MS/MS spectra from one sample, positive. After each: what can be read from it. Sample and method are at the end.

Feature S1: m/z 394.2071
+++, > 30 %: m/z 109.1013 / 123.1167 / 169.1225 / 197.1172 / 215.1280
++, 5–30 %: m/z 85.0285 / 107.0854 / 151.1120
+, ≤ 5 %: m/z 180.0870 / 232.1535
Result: Likely formula C17H28O9 ([M+NH4]+, ion C17H32NO9+). tR 2.5 min.
Peak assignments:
- 85.0285 C4H5O2+
- 107.0854 C8H11+
- 109.1013 C8H13+
- 123.1167 C9H15+
- 151.1120 C10H15O+
- 169.1225 C10H17O2+
- 180.0870 C6H14NO5+
- 197.1172 C11H17O3+
- 215.1280 C11H19O4+
- 232.1535 C11H22NO4+

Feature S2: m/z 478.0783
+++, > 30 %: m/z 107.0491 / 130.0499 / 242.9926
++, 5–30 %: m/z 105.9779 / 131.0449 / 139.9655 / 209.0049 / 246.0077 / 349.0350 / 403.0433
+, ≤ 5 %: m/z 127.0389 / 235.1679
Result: Likely formula C17H23N3O7S3 ([M+H]+, ion C17H24N3O7S3+). Likely class: Carboxylic acids and derivatives. tR 2.5 min.
Peak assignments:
- 107.0491 C7H7O+
- 127.0389 C6H7O3+
- 130.0499 C5H8NO3+
- 131.0449 C4H7N2O3+
- 139.9655 CH2NO5S+
- 246.0077 C8H8NO6S+
- 349.0350 C12H17N2O4S3+
- 403.0433 C15H19N2O5S3+
Structure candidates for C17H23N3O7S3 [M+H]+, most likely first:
- NC(CCC(=O)NC(CSSSCc1ccc(O)cc1)C(=O)NCC(=O)O)C(=O)O (in silico) 11%
- none of these 89%

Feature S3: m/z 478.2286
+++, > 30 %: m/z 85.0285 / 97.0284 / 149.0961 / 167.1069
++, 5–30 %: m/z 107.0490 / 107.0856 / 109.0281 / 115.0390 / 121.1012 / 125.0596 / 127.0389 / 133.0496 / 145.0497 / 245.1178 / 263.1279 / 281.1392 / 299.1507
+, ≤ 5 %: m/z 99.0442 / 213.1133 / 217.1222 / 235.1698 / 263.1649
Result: Likely formula C21H32O11 ([M+NH4]+, ion C21H36NO11+). tR 2.7 min.
Peak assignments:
- 85.0285 C4H5O2+
- 97.0284 C5H5O2+
- 99.0442 C5H7O2+
- 107.0490 C7H7O+
- 107.0856 C8H11+
- 109.0281 C6H5O2+
- 115.0390 C5H7O3+
- 121.1012 C9H13+
- 125.0596 C7H9O2+
- 127.0389 C6H7O3+
- 133.0496 C5H9O4+
- 145.0497 C6H9O4+
- 149.0961 C10H13O+
- 167.1069 C10H15O2+
- 217.1222 C14H17O2+
- 235.1698 C15H23O2+
- 245.1178 C15H17O3+
- 263.1649 C16H23O3+
- 281.1392 C15H21O5+
Structure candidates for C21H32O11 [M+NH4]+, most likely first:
- C=C(C)C1CC=C(C(=O)OC2OC(COC3OCC(O)C(O)C3O)C(O)C(O)C2O)CC1 5%
- CC1(C)C2CC=C(C(=O)OC3OC(COC4OCC(O)C(O)C4O)C(O)C(O)C3O)C1C2 5%
- none of these 90%

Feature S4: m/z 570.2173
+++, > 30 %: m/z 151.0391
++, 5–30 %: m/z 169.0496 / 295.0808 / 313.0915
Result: Likely formula C26H32O13 ([M+NH4]+, ion C26H36NO13+). tR 2.7 min.
Peak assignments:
- 151.0391 C8H7O3+
- 169.0496 C8H9O4+
- 295.0808 C14H15O7+
- 313.0915 C14H17O8+

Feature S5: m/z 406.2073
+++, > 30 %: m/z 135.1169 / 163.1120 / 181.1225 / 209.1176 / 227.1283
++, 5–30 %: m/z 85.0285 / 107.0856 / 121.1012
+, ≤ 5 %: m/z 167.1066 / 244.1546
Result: Likely formula C18H28O9 ([M+NH4]+, ion C18H32NO9+). tR 2.8 min.
Peak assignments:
- 85.0285 C4H5O2+
- 107.0856 C8H11+
- 121.1012 C9H13+
- 135.1169 C10H15+
- 163.1120 C11H15O+
- 167.1066 C10H15O2+
- 181.1225 C11H17O2+
- 209.1176 C12H17O3+
- 227.1283 C12H19O4+
- 244.1546 C12H22NO4+
Structure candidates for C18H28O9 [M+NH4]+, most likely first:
- 12:4+3O fatty acyl hexoside, O=C(O)CC1CCC(=O)C1CC=CCCOC1OC(CO)C(O)C(O)C1O 6%
- CC=CC(CC1C(=O)CCC1CC(=O)O)OC1OC(CO)C(O)C(O)C1O 5%
- none of these 89%

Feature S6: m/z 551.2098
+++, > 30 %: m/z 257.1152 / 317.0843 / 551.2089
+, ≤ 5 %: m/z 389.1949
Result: The ion is C25H36NaO12+. tR 3.0 min.
Peak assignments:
- 257.1152 C14H18NaO3+
- 317.0843 C11H18NaO9+
- 551.2089 precursor

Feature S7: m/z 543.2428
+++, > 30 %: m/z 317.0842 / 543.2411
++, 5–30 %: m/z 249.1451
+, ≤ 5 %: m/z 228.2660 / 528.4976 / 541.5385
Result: The ion is C24H40NaO12+. tR 3.0 min.
Peak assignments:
- 249.1451 C13H22NaO3+
- 317.0842 C11H18NaO9+
- 543.2411 precursor
Structure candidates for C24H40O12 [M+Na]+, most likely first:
- CC1=CC(=O)CC(C)(C)C1(O)CCC(C)OC1OC(COC2OC(CO)C(O)C2O)C(O)C(O)C1O 13%
- 7,8-Dihydrovomifoliol 9-[apiosyl-(1->6)-glucoside], CC1=CC(=O)CC(C)(C)C1(O)CCC(C)OC1OC(COC2OCC(O)(CO)C2O)C(O)C(O)C1O 9%
- none of these 78%

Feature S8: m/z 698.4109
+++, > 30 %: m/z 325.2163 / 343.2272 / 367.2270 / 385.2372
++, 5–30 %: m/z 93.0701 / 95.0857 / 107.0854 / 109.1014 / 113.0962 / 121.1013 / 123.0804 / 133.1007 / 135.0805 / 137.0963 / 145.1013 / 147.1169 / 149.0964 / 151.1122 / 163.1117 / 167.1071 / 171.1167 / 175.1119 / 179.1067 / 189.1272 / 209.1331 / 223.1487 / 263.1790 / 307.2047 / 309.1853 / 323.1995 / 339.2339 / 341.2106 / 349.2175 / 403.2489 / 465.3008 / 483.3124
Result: Likely formula C36H56O12 ([M+NH4]+, ion C36H60NO12+). tR 3.0 min.
Peak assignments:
- 93.0701 C7H9+
- 95.0857 C7H11+
- 107.0854 C8H11+
- 109.1014 C8H13+
- 113.0962 C7H13O+
- 121.1013 C9H13+
- 123.0804 C8H11O+
- 133.1007 C10H13+
- 135.0805 C9H11O+
- 137.0963 C9H13O+
- 145.1013 C11H13+
- 147.1169 C11H15+
- 149.0964 C10H13O+
- 151.1122 C10H15O+
- 163.1117 C11H15O+
- 167.1071 C10H15O2+
- 171.1167 C13H15+
- 175.1119 C12H15O+
- 179.1067 C11H15O2+
- 189.1272 C13H17O+
- 209.1331 C16H17+
- 223.1487 C17H19+
- 263.1790 C20H23+
- 307.2047 C22H27O+
- 309.1853 C21H25O2+
- 323.1995 C22H27O2+
- 325.2163 C22H29O2+
- 341.2106 C22H29O3+
- 343.2272 C22H31O3+
- 349.2175 C24H29O2+
- 367.2270 C24H31O3+
- 385.2372 C24H33O4+
- 403.2489 C24H35O5+
Structure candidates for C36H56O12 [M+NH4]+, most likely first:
- CC(C)(O)C=CC(O)C(C)(O)C1C(O)CC2(C)C3CC=C4C(CC(OC5OC(CO)C(O)C(O)C5O)C(=O)C4(C)C)C3(C)C(=O)CC12C (in silico) 11%
- CC1(C)C(=O)C(OC2OC(CO)C(O)C(O)C2O)CC2C1=CCC1C2(C)C(=O)CC2(C)C(C3(C)OC(C(C)(C)O)CC3O)C(O)CC12C 6%
- CC(=CC1CC(C)(O)C2C(CC3(C)C4C(O)C=C5C(CC(OC6OC(CO)C(O)C(O)C6O)C(O)C5(C)C)C4(C)C(=O)CC23C)O1)CO 4%
- none of these 79%

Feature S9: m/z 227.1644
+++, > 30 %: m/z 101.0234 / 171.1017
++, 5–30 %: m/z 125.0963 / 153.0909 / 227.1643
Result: The ion is C13H23O3+. tR 3.1 min.
Peak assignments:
- 101.0234 C4H5O3+
- 125.0963 C8H13O+
- 153.0909 C9H13O2+
- 171.1017 C9H15O3+
- 227.1643 precursor

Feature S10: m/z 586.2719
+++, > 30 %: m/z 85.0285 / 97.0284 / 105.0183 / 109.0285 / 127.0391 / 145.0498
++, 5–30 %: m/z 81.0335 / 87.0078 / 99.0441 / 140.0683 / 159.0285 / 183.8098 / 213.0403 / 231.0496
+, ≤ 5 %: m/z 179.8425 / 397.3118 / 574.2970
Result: Likely formula C24H40O15 ([M+NH4]+, ion C24H44NO15+). tR 3.1 min.
Peak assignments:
- 81.0335 C5H5O+
- 85.0285 C4H5O2+
- 87.0078 C3H3O3+
- 97.0284 C5H5O2+
- 99.0441 C5H7O2+
- 105.0183 C3H5O4+
- 109.0285 C6H5O2+
- 127.0391 C6H7O3+
- 145.0498 C6H9O4+
- 159.0285 C6H7O5+
- 213.0403 C9H9O6+
- 231.0496 C9H11O7+

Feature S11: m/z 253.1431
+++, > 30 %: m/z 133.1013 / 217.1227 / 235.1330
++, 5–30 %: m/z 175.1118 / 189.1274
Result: The ion is C14H21O4+. tR 3.2 min.
Peak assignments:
- 133.1013 C10H13+
- 175.1118 C12H15O+
- 189.1274 C13H17O+
- 217.1227 C14H17O2+
- 235.1330 C14H19O3+

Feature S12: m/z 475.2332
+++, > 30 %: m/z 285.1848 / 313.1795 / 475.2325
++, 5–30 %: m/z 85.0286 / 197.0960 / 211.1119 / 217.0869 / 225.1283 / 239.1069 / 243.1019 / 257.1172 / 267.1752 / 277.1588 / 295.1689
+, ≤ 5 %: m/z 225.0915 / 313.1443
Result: The ion is C26H35O8+. tR 3.2 min.
Peak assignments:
- 85.0286 C4H5O2+
- 197.0960 C14H13O+
- 211.1119 C15H15O+
- 217.0869 C13H13O3+
- 225.0915 C15H13O2+
- 225.1283 C16H17O+
- 239.1069 C16H15O2+
- 243.1019 C15H15O3+
- 257.1172 C16H17O3+
- 267.1752 C19H23O+
- 277.1588 C20H21O+
- 285.1848 C19H25O2+
- 295.1689 C20H23O2+
- 313.1443 C19H21O4+
- 313.1795 C20H25O3+
- 475.2325 precursor

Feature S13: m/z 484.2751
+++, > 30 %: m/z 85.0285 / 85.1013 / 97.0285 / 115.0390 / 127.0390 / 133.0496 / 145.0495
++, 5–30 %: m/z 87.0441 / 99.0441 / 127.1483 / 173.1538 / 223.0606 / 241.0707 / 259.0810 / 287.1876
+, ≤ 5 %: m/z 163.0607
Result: Likely formula C21H38O11 ([M+NH4]+, ion C21H42NO11+). tR 3.2 min.
Peak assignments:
- 85.0285 C4H5O2+
- 85.1013 C6H13+
- 87.0441 C4H7O2+
- 97.0285 C5H5O2+
- 99.0441 C5H7O2+
- 115.0390 C5H7O3+
- 127.0390 C6H7O3+
- 127.1483 C9H19+
- 133.0496 C5H9O4+
- 145.0495 C6H9O4+
- 163.0607 C6H11O5+
- 173.1538 C10H21O2+
- 223.0606 C11H11O5+
- 241.0707 C11H13O6+
- 259.0810 C11H15O7+
- 287.1876 C18H25NO2+•

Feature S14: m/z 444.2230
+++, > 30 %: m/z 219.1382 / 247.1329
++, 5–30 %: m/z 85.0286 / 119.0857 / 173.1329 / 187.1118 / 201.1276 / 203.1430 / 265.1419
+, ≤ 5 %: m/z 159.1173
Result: Likely formula C21H30O9 ([M+NH4]+, ion C21H34NO9+). tR 3.3 min.
Peak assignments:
- 85.0286 C4H5O2+
- 119.0857 C9H11+
- 159.1173 C12H15+
- 173.1329 C13H17+
- 187.1118 C13H15O+
- 201.1276 C14H17O+
- 203.1430 C14H19O+
- 219.1382 C14H19O2+
- 247.1329 C15H19O3+

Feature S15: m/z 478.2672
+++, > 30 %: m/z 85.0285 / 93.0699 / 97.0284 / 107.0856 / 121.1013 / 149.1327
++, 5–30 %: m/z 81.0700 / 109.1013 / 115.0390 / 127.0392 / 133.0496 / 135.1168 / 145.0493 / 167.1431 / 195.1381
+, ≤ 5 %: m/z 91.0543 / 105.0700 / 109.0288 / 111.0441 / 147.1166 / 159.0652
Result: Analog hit: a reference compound | CC1(C)C2CC=C(COC3OC(COC4OCC(O)(CO)C4O)C(O)C(O)C3O)C1C2 | [M+NH4]+ | delta +14.0157 | +CH2. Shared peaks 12, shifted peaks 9. So [M+NH4]+ of C22H36O10. The link is tentative. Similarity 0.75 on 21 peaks. tR 3.3 min.
Peak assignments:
- 81.0700 C6H9+
- 85.0285 C4H5O2+
- 91.0543 C7H7+
- 93.0699 C7H9+
- 97.0284 C5H5O2+
- 105.0700 C8H9+
- 107.0856 C8H11+
- 109.0288 C6H5O2+
- 109.1013 C8H13+
- 111.0441 C6H7O2+
- 115.0390 C5H7O3+
- 121.1013 C9H13+
- 127.0392 C6H7O3+
- 133.0496 C5H9O4+
- 135.1168 C10H15+
- 145.0493 C6H9O4+
- 147.1166 C11H15+
- 149.1327 C11H17+
- 159.0652 C7H11O4+

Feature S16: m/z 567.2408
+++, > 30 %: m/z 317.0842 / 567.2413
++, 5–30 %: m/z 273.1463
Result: Likely formula C26H40O12 ([M+Na]+, ion C26H40NaO12+). tR 3.3 min.
Peak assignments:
- 273.1463 C15H22NaO3+
- 317.0842 C11H18NaO9+
- 567.2413 precursor

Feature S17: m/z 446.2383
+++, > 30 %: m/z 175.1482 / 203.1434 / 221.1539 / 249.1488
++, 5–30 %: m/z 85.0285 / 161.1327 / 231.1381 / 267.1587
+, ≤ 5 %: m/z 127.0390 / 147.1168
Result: Likely formula C21H32O9 ([M+NH4]+, ion C21H36NO9+). tR 3.4 min.
Peak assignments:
- 85.0285 C4H5O2+
- 127.0390 C6H7O3+
- 147.1168 C11H15+
- 161.1327 C12H17+
- 175.1482 C13H19+
- 203.1434 C14H19O+
- 221.1539 C14H21O2+
- 231.1381 C15H19O2+
- 249.1488 C15H21O3+
- 267.1587 C15H23O4+

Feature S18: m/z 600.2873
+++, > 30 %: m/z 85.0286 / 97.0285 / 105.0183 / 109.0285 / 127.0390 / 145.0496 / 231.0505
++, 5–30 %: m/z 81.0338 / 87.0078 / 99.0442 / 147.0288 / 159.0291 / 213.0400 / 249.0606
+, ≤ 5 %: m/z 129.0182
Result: Likely formula C25H42O15 ([M+NH4]+, ion C25H46NO15+). tR 3.4 min.
Peak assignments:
- 81.0338 C5H5O+
- 85.0286 C4H5O2+
- 87.0078 C3H3O3+
- 97.0285 C5H5O2+
- 99.0442 C5H7O2+
- 105.0183 C3H5O4+
- 109.0285 C6H5O2+
- 127.0390 C6H7O3+
- 129.0182 C5H5O4+
- 145.0496 C6H9O4+
- 147.0288 C5H7O5+
- 159.0291 C6H7O5+
- 213.0400 C9H9O6+
- 231.0505 C9H11O7+
- 249.0606 C9H13O8+

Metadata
Source: Cucumis melo
Mass spectrometer: Q Exactive
Material: root
Treatment: Pseudomonas 1606 and 3610 together
Project: bacterized plants
Repository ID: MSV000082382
